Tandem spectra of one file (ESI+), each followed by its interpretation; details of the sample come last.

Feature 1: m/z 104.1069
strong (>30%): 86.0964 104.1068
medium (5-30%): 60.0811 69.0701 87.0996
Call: Ion formula C5H14NO+; adduct and structure open. Eluted at 0.3 min.
Peaks: 60.0811 = C3H10N+ loss of C2H4O; 69.0701 = C5H9+ loss of H2O + NH3; 86.0964 = C5H12N+ loss of H2O; 104.1068 = precursor

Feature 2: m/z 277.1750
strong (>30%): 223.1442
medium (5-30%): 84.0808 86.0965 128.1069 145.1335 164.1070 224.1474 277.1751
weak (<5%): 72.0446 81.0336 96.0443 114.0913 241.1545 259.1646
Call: Likely formula C12H24N2O5 ([M+H]+, ion C12H25N2O5+). Likely class: Organooxygen compounds. Eluted at 0.3 min.
Peaks: 84.0808 = C5H10N+; 86.0965 = C5H12N+; 128.1069 = C7H14NO+; 145.1335 = C7H17N2O+; 164.1070 = C10H14NO+; 223.1442 = C12H19N2O2+ loss of 3 H2O; 277.1751 = precursor
Possible structures for C12H24N2O5 [M+H]+ (probability): CC(=O)NCCCCCNCC(=O)C(O)C(O)CO (in silico), p=0.15; CC(=O)NCCCCCNCC1(O)OCC(O)C1O (in silico), p=0.05; other, p=0.80

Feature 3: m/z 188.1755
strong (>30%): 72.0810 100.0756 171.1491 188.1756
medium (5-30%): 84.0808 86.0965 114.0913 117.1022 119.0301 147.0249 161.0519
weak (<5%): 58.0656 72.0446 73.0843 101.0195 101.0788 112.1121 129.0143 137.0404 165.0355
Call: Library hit: N1-Acetylspermidine; C9H21N3O; [M+H]+; N(CCCNCCCCN)C(C)=O. Belongs to Organic acids and derivatives / Carboximidic acids and derivatives. Eluted at 0.3 min.
Peaks: 58.0656 = C3H8N+; 72.0446 = C3H6NO+; 72.0810 = C4H10N+; 84.0808 = C5H10N+; 100.0756 = C5H10NO+ loss of C4H12N2; 112.1121 = C7H14N+ loss of C2H8N2O; 114.0913 = C6H12NO+ loss of C3H10N2; 117.1022 = C5H13N2O+ loss of C4H9N; 171.1491 = C9H19N2O+ loss of NH3; 188.1756 = precursor

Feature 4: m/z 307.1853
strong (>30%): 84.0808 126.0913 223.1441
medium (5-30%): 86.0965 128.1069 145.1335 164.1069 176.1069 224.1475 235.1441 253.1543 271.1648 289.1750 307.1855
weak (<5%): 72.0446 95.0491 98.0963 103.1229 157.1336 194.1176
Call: Likely formula C13H26N2O6 ([M+H]+, ion C13H27N2O6+). Likely class: Organooxygen compounds. Eluted at 0.3 min.
Peaks: 84.0808 = C5H10N+; 86.0965 = C5H12N+; 126.0913 = C7H12NO+; 128.1069 = C7H14NO+; 145.1335 = C7H17N2O+; 164.1069 = C10H14NO+; 176.1069 = C11H14NO+; 223.1441 = C12H19N2O2+ loss of CH8O4; 235.1441 = C13H19N2O2+ loss of H8O4; 253.1543 = C13H21N2O3+ loss of 3 H2O; 271.1648 = C13H23N2O4+ loss of 2 H2O; 289.1750 = C13H25N2O5+ loss of H2O; 307.1855 = precursor
Possible structures for C13H26N2O6 [M+H]+ (probability): CC(=O)NCCCCCNCC(=O)C(O)C(O)C(O)CO (in silico), p=0.18; CC(=O)NCCCCCNCC1(O)OC(CO)C(O)C1O (in silico), p=0.03; other, p=0.79

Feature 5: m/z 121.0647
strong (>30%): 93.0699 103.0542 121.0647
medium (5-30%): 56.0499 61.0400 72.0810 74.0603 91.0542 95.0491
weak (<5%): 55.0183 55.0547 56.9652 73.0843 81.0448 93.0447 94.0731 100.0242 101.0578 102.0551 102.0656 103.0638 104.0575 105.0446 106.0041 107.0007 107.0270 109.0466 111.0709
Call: Ion formula C8H9O+; adduct and structure open. Eluted at 0.3 min.
Peaks: 55.0547 = C4H7+ loss of C4H2O; 91.0542 = C7H7+ loss of CH2O; 93.0699 = C7H9+ loss of CO; 95.0491 = C6H7O+ loss of C2H2; 103.0542 = C8H7+ loss of H2O; 121.0647 = precursor

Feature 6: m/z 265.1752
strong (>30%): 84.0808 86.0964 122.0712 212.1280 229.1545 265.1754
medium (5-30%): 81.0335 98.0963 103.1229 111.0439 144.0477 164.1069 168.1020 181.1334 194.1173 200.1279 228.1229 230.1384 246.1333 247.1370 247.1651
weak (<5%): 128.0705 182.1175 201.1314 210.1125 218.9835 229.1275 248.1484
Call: Likely formula C11H24N2O5 ([M+H]+, ion C11H25N2O5+). Likely class: Organooxygen compounds. Eluted at 0.4 min.
Peaks: 81.0335 = C5H5O+; 84.0808 = C5H10N+; 86.0964 = C5H12N+; 98.0963 = C6H12N+; 103.1229 = C5H15N2+; 111.0439 = C6H7O2+; 164.1069 = C10H14NO+; 168.1020 = C9H14NO2+ loss of C2H11NO3; 181.1334 = C10H17N2O+ loss of CH8O4; 194.1173 = C11H16NO2+ loss of H9NO3; 200.1279 = C10H18NO3+ loss of CH7NO2; 212.1280 = C11H18NO3+ loss of 2 H2O + NH3; 229.1545 = C11H21N2O3+ loss of 2 H2O; 230.1384 = C11H20NO4+ loss of H2O + NH3; 247.1651 = C11H23N2O4+ loss of H2O; 265.1754 = precursor
Possible structures for C11H24N2O5 [M+H]+ (probability): NCCCCCNCC(=O)C(O)C(O)C(O)CO (in silico), p=0.13; NCCCCCNC(C=O)C(O)C(O)C(O)CO (in silico), p=0.03; other, p=0.84

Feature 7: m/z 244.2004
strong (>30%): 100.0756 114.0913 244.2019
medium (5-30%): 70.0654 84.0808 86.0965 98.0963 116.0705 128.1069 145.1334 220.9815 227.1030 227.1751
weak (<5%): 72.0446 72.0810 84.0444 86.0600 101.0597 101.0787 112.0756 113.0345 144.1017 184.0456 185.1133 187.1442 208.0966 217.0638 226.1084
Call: Ion formula C12H26N3O2+; adduct and structure open. Likely class: Carboxylic acids and derivatives. Eluted at 0.4 min.
Peaks: 70.0654 = C4H8N+; 72.0446 = C3H6NO+; 72.0810 = C4H10N+; 84.0444 = C4H6NO+; 84.0808 = C5H10N+; 86.0965 = C5H12N+; 98.0963 = C6H12N+; 100.0756 = C5H10NO+; 113.0345 = C4H5N2O2+; 114.0913 = C6H12NO+; 116.0705 = C5H10NO2+; 128.1069 = C7H14NO+; 145.1334 = C7H17N2O+ loss of C5H9NO; 227.1751 = C12H23N2O2+ loss of NH3; 244.2019 = precursor

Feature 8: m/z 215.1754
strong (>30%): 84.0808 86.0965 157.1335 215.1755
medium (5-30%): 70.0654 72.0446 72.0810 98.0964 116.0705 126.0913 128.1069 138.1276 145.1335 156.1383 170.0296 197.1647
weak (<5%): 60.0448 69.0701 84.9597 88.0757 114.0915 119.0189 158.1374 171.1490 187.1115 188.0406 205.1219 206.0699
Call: Likely formula C11H22N2O2 ([M+H]+, ion C11H23N2O2+). Likely class: Carboxylic acids and derivatives. Eluted at 0.4 min.
Peaks: 60.0448 = C2H6NO+; 69.0701 = C5H9+; 70.0654 = C4H8N+; 72.0446 = C3H6NO+; 72.0810 = C4H10N+; 84.0808 = C5H10N+; 86.0965 = C5H12N+; 88.0757 = C4H10NO+; 98.0964 = C6H12N+; 114.0915 = C6H12NO+; 116.0705 = C5H10NO2+ loss of C6H13N; 126.0913 = C7H12NO+ loss of C4H11NO; 128.1069 = C7H14NO+ loss of C4H9NO; 138.1276 = C9H16N+ loss of C2H7NO2; 145.1335 = C7H17N2O+ loss of C4H6O; 156.1383 = C9H18NO+ loss of C2H5NO; 157.1335 = C8H17N2O+ loss of C3H6O; 171.1490 = C9H19N2O+ loss of C2H4O; 197.1647 = C11H21N2O+ loss of H2O; 215.1755 = precursor

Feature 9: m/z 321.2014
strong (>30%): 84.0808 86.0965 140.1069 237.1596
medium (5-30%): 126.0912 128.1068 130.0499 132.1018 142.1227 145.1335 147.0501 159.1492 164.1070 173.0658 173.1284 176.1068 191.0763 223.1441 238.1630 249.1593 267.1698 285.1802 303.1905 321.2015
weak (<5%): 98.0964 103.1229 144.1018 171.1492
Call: Likely formula C14H28N2O6 ([M+H]+, ion C14H29N2O6+). Eluted at 0.4 min.
Peaks: 84.0808 = C5H10N+; 86.0965 = C5H12N+; 98.0964 = C6H12N+; 103.1229 = C5H15N2+; 126.0912 = C7H12NO+; 128.1068 = C7H14NO+; 130.0499 = C5H8NO3+; 132.1018 = C6H14NO2+; 140.1069 = C8H14NO+; 142.1227 = C8H16NO+; 144.1018 = C7H14NO2+; 145.1335 = C7H17N2O+; 159.1492 = C8H19N2O+; 164.1070 = C10H14NO+; 171.1492 = C9H19N2O+; 173.1284 = C8H17N2O2+; 176.1068 = C11H14NO+; 223.1441 = C12H19N2O2+ loss of C2H10O4; 237.1596 = C13H21N2O2+ loss of CH8O4; 249.1593 = C14H21N2O2+ loss of H8O4; 267.1698 = C14H23N2O3+ loss of 3 H2O; 285.1802 = C14H25N2O4+ loss of 2 H2O; 303.1905 = C14H27N2O5+ loss of H2O; 321.2015 = precursor
Possible structures for C14H28N2O6 [M+H]+ (probability): CCC(=O)NCCCCCNCC(=O)C(O)C(O)C(O)CO (in silico), p=0.20; other, p=0.80

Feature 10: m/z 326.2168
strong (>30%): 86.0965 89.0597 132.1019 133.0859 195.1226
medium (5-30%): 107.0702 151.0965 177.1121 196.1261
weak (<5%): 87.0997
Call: Ion formula C14H32NO7+; adduct and structure open. Another ion of the same compound would help confirm this. Eluted at 0.4 min.
Peaks: 86.0965 = C5H12N+; 89.0597 = C4H9O2+; 107.0702 = C4H11O3+; 132.1019 = C6H14NO2+; 151.0965 = C6H15O4+; 177.1121 = C8H17O4+; 195.1226 = C8H19O5+

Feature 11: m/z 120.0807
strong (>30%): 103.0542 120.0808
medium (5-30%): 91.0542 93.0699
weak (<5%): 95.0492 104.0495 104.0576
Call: Ion formula C8H10N+; adduct and structure open. Eluted at 0.4 min.
Peaks: 91.0542 = C7H7+ loss of CH3N; 93.0699 = C7H9+ loss of HCN; 103.0542 = C8H7+ loss of NH3; 120.0808 = precursor

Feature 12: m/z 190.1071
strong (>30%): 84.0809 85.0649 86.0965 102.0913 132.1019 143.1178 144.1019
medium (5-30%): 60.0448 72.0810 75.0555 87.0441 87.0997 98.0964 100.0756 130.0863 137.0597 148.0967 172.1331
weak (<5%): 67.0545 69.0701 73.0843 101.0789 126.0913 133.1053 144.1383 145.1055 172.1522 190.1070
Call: Ion formula C8H16NO4+; adduct and structure open. Likely class: Carboxylic acids and derivatives. Eluted at 0.5 min.
Peaks: 60.0448 = C2H6NO+; 67.0545 = C5H7+; 72.0810 = C4H10N+; 84.0809 = C5H10N+; 85.0649 = C5H9O+; 86.0965 = C5H12N+; 87.0441 = C4H7O2+; 98.0964 = C6H12N+ loss of C2H4O4; 100.0756 = C5H10NO+ loss of C3H6O3; 102.0913 = C5H12NO+ loss of C3H4O3; 130.0863 = C6H12NO2+ loss of C2H4O2; 132.1019 = C6H14NO2+ loss of C2H2O2; 137.0597 = C8H9O2+ loss of 2 H2O + NH3; 144.1019 = C7H14NO2+ loss of CH2O2; 148.0967 = C6H14NO3+ loss of C2H2O; 190.1070 = precursor

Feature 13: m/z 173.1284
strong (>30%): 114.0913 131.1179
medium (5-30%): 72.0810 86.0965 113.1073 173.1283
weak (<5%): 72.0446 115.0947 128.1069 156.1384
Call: Neutral formula C8H16N2O2 ([M+H]+); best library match N-(4-acetamidobutyl)acetamide, SMILES CC(=O)NCCCCNC(C)=O. Regioisomers cannot be ruled out by MS2. Class: Organic acids and derivatives > Carboxylic acids and derivatives. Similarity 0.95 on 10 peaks. Eluted at 0.5 min.
Peaks: 72.0446 = C3H6NO+; 72.0810 = C4H10N+; 86.0965 = C5H12N+ loss of C3H5NO2; 113.1073 = C6H13N2+ loss of C2H4O2; 114.0913 = C6H12NO+ loss of C2H5NO; 128.1069 = C7H14NO+ loss of CH3NO; 131.1179 = C6H15N2O+ loss of C2H2O; 173.1283 = precursor

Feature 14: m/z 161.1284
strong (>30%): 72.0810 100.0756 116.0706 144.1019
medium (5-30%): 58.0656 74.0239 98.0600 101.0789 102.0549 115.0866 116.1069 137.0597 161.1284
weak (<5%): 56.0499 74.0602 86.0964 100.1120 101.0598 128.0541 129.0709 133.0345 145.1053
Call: Ion formula C7H17N2O2+; adduct and structure open. Eluted at 0.5 min.
Peaks: 56.0499 = C3H6N+; 58.0656 = C3H8N+; 72.0810 = C4H10N+ loss of C3H7NO2; 74.0239 = C2H4NO2+ loss of C5H13N; 98.0600 = C5H8NO+ loss of C2H9NO; 100.0756 = C5H10NO+ loss of C2H7NO; 102.0549 = C4H8NO2+ loss of C3H9N; 115.0866 = C5H11N2O+ loss of C2H6O; 116.0706 = C5H10NO2+ loss of C2H7N; 116.1069 = C6H14NO+ loss of CH3NO; 144.1019 = C7H14NO2+ loss of NH3; 161.1284 = precursor

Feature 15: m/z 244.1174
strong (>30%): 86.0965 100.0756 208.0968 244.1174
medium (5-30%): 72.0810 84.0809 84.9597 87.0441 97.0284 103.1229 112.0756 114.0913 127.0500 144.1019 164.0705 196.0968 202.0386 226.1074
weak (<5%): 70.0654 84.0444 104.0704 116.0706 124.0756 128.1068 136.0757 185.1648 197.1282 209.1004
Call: Ion formula probably C11H18NO5+. Eluted at 0.5 min.
Peaks: 70.0654 = C4H8N+; 72.0810 = C4H10N+; 84.0444 = C4H6NO+; 84.0809 = C5H10N+; 86.0965 = C5H12N+; 87.0441 = C4H7O2+; 97.0284 = C5H5O2+; 100.0756 = C5H10NO+; 104.0704 = C4H10NO2+; 112.0756 = C6H10NO+; 114.0913 = C6H12NO+; 116.0706 = C5H10NO2+; 124.0756 = C7H10NO+; 128.1068 = C7H14NO+; 136.0757 = C8H10NO+; 144.1019 = C7H14NO2+; 164.0705 = C9H10NO2+ loss of C2H8O3; 196.0968 = C10H14NO3+ loss of CH4O2; 208.0968 = C11H14NO3+ loss of 2 H2O; 226.1074 = C11H16NO4+ loss of H2O; 244.1174 = precursor

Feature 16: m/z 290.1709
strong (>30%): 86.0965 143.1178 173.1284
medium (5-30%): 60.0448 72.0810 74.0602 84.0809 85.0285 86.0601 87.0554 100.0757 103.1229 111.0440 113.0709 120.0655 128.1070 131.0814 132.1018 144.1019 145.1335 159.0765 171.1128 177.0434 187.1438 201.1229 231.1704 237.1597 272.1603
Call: Likely formula C12H23N3O5 ([M+H]+, ion C12H24N3O5+). Eluted at 0.5 min.
Peaks: 60.0448 = C2H6NO+; 72.0810 = C4H10N+; 74.0602 = C3H8NO+; 84.0809 = C5H10N+; 85.0285 = C4H5O2+; 86.0601 = C4H8NO+; 86.0965 = C5H12N+; 87.0554 = C3H7N2O+; 100.0757 = C5H10NO+; 103.1229 = C5H15N2+; 111.0440 = C6H7O2+; 113.0709 = C5H9N2O+; 120.0655 = C4H10NO3+; 128.1070 = C7H14NO+; 131.0814 = C5H11N2O2+; 132.1018 = C6H14NO2+; 143.1178 = C7H15N2O+; 144.1019 = C7H14NO2+; 145.1335 = C7H17N2O+; 159.0765 = C6H11N2O3+; 171.1128 = C8H15N2O2+; 173.1284 = C8H17N2O2+; 187.1438 = C9H19N2O2+; 201.1229 = C9H17N2O3+ loss of C3H7NO2; 231.1704 = C11H23N2O3+ loss of CHNO2; 272.1603 = C12H22N3O4+ loss of H2O

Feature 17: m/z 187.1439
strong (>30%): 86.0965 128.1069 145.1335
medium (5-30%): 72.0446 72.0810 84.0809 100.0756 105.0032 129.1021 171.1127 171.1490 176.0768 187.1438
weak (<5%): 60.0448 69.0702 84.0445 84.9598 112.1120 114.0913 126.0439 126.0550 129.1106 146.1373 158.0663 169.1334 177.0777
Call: Level 2: N-(5-acetamidopentyl)acetamide | C9H18N2O2 | [M+H]+ | CC(=O)NCCCCCNC(C)=O. (Carboxylic acids and derivatives). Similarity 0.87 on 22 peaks. Eluted at 0.5 min.
Peaks: 60.0448 = C2H6NO+; 69.0702 = C5H9+; 72.0446 = C3H6NO+; 72.0810 = C4H10N+; 84.0445 = C4H6NO+; 84.0809 = C5H10N+; 86.0965 = C5H12N+; 100.0756 = C5H10NO+ loss of C4H9NO; 114.0913 = C6H12NO+ loss of C3H7NO; 128.1069 = C7H14NO+ loss of C2H5NO; 145.1335 = C7H17N2O+ loss of C2H2O; 169.1334 = C9H17N2O+ loss of H2O; 187.1438 = precursor

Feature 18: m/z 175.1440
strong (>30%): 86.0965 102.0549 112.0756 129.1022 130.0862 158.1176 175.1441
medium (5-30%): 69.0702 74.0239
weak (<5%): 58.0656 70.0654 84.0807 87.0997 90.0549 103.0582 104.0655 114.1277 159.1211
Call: Ion formula C8H19N2O2+; adduct and structure open. Eluted at 0.5 min.
Peaks: 69.0702 = C5H9+; 74.0239 = C2H4NO2+; 86.0965 = C5H12N+ loss of C3H7NO2; 102.0549 = C4H8NO2+ loss of C4H11N; 112.0756 = C6H10NO+ loss of C2H9NO; 114.1277 = C7H16N+ loss of CH3NO2; 129.1022 = C6H13N2O+ loss of C2H6O; 130.0862 = C6H12NO2+ loss of C2H7N; 158.1176 = C8H16NO2+ loss of NH3; 175.1441 = precursor

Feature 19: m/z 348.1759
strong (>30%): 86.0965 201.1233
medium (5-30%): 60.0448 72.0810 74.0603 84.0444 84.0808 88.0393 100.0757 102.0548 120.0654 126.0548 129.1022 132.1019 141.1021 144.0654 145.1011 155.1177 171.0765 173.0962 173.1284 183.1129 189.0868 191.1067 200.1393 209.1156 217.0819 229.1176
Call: Likely formula C14H25N3O7 ([M+H]+, ion C14H26N3O7+). Likely class: Polypeptides. Eluted at 0.6 min.
Peaks: 60.0448 = C2H6NO+; 72.0810 = C4H10N+; 74.0603 = C3H8NO+; 84.0444 = C4H6NO+; 84.0808 = C5H10N+; 86.0965 = C5H12N+; 88.0393 = C3H6NO2+; 100.0757 = C5H10NO+; 102.0548 = C4H8NO2+; 120.0654 = C4H10NO3+; 126.0548 = C6H8NO2+; 129.1022 = C6H13N2O+; 132.1019 = C6H14NO2+; 141.1021 = C7H13N2O+; 144.0654 = C6H10NO3+; 145.1011 = C11H13+; 155.1177 = C8H15N2O+; 171.0765 = C7H11N2O3+; 173.0962 = C12H13O+; 173.1284 = C8H17N2O2+; 183.1129 = C9H15N2O2+; 189.0868 = C7H13N2O4+; 191.1067 = C12H15O2+; 200.1393 = C9H18N3O2+; 201.1233 = C9H17N2O3+; 217.0819 = C8H13N2O5+; 229.1176 = C10H17N2O4+

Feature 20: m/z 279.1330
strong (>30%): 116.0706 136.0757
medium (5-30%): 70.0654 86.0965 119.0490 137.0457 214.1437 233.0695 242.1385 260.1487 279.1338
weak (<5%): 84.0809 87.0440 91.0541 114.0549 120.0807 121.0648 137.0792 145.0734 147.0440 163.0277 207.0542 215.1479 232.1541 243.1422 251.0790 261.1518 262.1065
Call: Tentative: tyrosyl-proline (C14H18N2O4, [M+H]+), NC(Cc1ccc(O)cc1)C(=O)N1CCCC1C(=O)O, or a close isomer. Class: Organic acids and derivatives > Carboxylic acids and derivatives. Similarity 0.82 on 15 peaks. Eluted at 0.6 min.
Peaks: 70.0654 = C4H8N+; 84.0809 = C5H10N+; 86.0965 = C5H12N+; 91.0541 = C7H7+; 114.0549 = C5H8NO2+; 116.0706 = C5H10NO2+; 119.0490 = C8H7O+; 120.0807 = C8H10N+; 121.0648 = C8H9O+; 136.0757 = C8H10NO+; 147.0440 = C9H7O2+; 262.1065 = C14H16NO4+ loss of NH3; 279.1338 = precursor

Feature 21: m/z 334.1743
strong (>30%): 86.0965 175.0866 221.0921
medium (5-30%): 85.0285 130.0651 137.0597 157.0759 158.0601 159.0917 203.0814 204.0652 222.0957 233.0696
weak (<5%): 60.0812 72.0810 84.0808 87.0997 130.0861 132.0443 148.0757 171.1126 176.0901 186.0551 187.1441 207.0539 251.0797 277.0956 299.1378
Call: Likely formula C17H23N3O4 ([M+H]+, ion C17H24N3O4+). Eluted at 0.6 min.
Peaks: 85.0285 = C4H5O2+; 86.0965 = C5H12N+; 130.0651 = C9H8N+; 137.0597 = C8H9O2+; 157.0759 = C10H9N2+; 158.0601 = C10H8NO+; 159.0917 = C10H11N2+; 175.0866 = C10H11N2O+; 187.1441 = C9H19N2O2+; 203.0814 = C11H11N2O2+; 204.0652 = C11H10NO3+; 221.0921 = C11H13N2O3+
Possible structures for C17H23N3O4 [M+H]+ (probability): CC(C)CC(N)C(=O)NC(CC1C(=O)Nc2ccccc21)C(=O)O (in silico), p=0.11; other, p=0.89

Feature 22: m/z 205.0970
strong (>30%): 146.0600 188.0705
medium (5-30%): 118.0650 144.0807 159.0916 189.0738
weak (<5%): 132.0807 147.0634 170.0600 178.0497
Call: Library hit: Tryptophan; C11H12N2O2; [M+H]+; NC(Cc1c[nH]c2ccccc12)C(=O)O. Alternative with the same formula: O=C(O)CNCc1c[nH]c2ccccc12. Belongs to Organoheterocyclic compounds / Indoles and derivatives. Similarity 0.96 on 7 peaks. Eluted at 0.8 min.
Peaks: 118.0650 = C8H8N+ loss of C3H5NO2; 132.0807 = C9H10N+ loss of C2H3NO2; 144.0807 = C10H10N+ loss of CH3NO2; 146.0600 = C9H8NO+ loss of C2H5NO; 159.0916 = C10H11N2+ loss of CH2O2; 170.0600 = C11H8NO+ loss of H2O + NH3; 188.0705 = C11H10NO2+ loss of NH3

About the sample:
Sample origin: Homo sapiens
Instrument: Q Exactive
Study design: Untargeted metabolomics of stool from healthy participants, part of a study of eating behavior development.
Material: stool
Method: C18 RP-UHPLC, Q Exactive, positive mode
Extract: ethanol-water (9:1)
Clinical group: healthy
Title: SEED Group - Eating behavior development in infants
Tags: Metabolomics
